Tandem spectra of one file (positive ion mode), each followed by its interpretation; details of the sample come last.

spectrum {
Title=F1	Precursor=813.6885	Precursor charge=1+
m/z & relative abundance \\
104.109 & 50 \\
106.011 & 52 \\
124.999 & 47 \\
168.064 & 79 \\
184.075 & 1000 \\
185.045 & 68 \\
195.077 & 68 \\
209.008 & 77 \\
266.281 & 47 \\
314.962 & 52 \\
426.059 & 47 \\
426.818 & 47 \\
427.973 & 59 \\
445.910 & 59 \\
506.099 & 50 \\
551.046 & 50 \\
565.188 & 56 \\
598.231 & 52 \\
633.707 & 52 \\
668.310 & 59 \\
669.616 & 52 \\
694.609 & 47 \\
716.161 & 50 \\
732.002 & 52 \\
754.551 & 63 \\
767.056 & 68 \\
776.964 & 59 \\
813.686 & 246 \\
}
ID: SM 42:2;O2, C47H93N2O6P, [M+H]+; sphingomyelin by its class-specific fragments. Observed at 336 s.
Annotated peaks: 633.707 C43H89N2+ | 813.686 precursor

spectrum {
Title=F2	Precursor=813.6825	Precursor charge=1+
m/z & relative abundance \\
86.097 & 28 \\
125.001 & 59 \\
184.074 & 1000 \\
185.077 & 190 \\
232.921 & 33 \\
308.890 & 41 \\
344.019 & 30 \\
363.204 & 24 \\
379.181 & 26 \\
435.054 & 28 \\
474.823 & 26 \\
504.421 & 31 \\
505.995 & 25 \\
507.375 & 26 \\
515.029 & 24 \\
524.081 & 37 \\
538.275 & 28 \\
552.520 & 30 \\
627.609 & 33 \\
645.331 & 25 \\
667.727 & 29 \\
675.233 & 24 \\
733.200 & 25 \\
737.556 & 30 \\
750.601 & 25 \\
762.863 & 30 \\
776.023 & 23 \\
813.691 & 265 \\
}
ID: Level 3: SM 42:2;O2 | C47H93N2O6P | [M+H]+. Observed at 364 s.
Annotated peaks: 125.001 C2H6O4P+ | 184.074 C5H15NO4P+ | 813.691 precursor

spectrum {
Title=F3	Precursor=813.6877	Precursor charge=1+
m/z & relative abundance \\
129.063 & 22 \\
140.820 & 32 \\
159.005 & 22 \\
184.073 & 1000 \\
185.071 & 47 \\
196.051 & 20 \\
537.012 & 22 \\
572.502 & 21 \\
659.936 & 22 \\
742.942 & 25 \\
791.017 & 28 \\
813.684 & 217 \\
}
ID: SM 42:2;O2, C47H93N2O6P, [M+H]+; sphingomyelin by its class-specific fragments. Observed at 373 s.
Annotated peaks: 184.073 C5H15NO4P+ | 813.684 precursor

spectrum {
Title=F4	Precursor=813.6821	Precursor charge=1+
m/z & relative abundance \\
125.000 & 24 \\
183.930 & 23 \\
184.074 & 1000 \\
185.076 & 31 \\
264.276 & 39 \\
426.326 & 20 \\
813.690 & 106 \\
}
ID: Level 3: SM 42:2;O2 | C47H93N2O6P | [M+H]+. Observed at 380 s.
Annotated peaks: 184.074 C5H15NO4P+ | 813.690 precursor

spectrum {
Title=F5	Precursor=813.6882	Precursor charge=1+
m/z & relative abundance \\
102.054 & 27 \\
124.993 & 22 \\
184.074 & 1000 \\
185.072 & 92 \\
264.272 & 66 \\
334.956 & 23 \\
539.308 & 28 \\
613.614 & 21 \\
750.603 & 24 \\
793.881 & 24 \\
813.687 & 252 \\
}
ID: Fragments are those of a sphingomyelin. Mass fits SM 42:2;O2, C47H93N2O6P, as [M+H]+. Observed at 381 s.
Annotated peaks: 184.074 C5H15NO4P+ | 813.687 precursor

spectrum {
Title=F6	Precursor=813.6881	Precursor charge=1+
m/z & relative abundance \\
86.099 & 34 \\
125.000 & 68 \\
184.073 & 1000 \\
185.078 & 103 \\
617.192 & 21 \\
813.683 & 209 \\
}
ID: sphingomyelin; SM 42:2;O2; C47H93N2O6P; [M+H]+. Observed at 386 s.
Annotated peaks: 125.000 C2H6O4P+ | 184.073 C5H15NO4P+ | 813.683 precursor

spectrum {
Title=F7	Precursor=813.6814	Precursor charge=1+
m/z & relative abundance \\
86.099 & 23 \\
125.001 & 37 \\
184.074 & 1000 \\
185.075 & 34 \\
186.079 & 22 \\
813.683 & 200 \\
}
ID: [M+H]+ of SM 42:2;O2, C47H93N2O6P (rule-based lipid annotation). Observed at 390 s.
Annotated peaks: 184.074 C5H15NO4P+ | 813.683 precursor

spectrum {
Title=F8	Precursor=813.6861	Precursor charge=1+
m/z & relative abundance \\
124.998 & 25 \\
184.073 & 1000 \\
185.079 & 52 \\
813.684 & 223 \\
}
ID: Fragments are those of a sphingomyelin. Mass fits SM 42:2;O2, C47H93N2O6P, as [M+H]+. Observed at 403 s.
Annotated peaks: 184.073 C5H15NO4P+ | 813.684 precursor

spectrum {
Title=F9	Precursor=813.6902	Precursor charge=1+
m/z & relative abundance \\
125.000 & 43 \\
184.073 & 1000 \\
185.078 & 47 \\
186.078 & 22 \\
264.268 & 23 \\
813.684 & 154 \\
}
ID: Ion C47H94N2O6P+, likely [M+H]+ of C47H93N2O6P; structure open. Class: Sphingolipids. Observed at 407 s.
Annotated peaks: 125.000 C2H6O4P+ | 184.073 C5H15NO4P+ | 813.684 precursor

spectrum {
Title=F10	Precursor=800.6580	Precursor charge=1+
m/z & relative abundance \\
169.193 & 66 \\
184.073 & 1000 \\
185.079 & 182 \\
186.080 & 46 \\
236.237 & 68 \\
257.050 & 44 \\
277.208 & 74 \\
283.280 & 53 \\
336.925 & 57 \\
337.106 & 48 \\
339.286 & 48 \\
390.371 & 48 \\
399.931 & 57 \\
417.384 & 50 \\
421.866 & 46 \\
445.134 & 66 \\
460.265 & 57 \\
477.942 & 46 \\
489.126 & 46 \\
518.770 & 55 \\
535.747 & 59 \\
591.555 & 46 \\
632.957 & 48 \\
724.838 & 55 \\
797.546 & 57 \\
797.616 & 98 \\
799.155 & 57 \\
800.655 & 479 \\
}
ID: Lipid: PC O-38:2 (C46H90NO7P, [M+H]+). Observed at 413 s.
Annotated peaks: 184.073 C5H15NO4P+ | 236.237 C16H30N+ | 390.371 C26H48NO+ | 800.655 precursor

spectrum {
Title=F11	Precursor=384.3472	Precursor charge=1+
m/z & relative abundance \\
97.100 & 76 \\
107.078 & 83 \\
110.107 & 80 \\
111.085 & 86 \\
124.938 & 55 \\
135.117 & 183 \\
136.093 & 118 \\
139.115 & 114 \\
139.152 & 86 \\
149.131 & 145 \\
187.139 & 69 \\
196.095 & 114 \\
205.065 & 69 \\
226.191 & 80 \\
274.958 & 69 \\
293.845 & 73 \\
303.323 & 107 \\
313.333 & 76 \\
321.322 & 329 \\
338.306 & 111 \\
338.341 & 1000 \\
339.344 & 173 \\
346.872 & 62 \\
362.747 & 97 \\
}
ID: Ion formula C23H46NO3+; adduct and structure open. Observed at 456 s.
Annotated peaks: 135.117 C10H15+ | 338.306 C21H40NO2+ loss of C2H6O | 338.341 C22H44NO+ loss of CH2O2

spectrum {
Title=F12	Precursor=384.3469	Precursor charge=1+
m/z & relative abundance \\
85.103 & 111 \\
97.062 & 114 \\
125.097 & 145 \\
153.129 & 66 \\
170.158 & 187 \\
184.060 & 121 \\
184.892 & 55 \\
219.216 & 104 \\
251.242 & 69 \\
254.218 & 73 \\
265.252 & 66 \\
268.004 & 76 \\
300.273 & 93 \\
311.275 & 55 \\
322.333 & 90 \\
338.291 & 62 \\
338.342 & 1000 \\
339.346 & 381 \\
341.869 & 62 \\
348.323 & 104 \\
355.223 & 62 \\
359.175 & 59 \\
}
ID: Ion formula C23H46NO3+; adduct and structure open. Observed at 457 s.
Annotated peaks: 125.097 C8H13O+ | 265.252 C18H33O+ | 338.342 C22H44NO+ loss of CH2O2

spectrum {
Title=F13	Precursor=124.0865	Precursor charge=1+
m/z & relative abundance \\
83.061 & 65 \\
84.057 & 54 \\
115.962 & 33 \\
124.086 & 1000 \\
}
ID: Ion formula C6H10N3+; adduct and structure open. Observed at 474 s.
Annotated peaks: 83.061 C4H7N2+ loss of C2H3N | 84.057 C3H6N3+ loss of C3H4 | 124.086 precursor

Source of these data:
Instrument: impact
Run details: run type: blank; method: C18 reverse phase, ESI positive, Maxis Impact HD
Data set: Malawi Legume Study
Tags: Stool, metabolomics
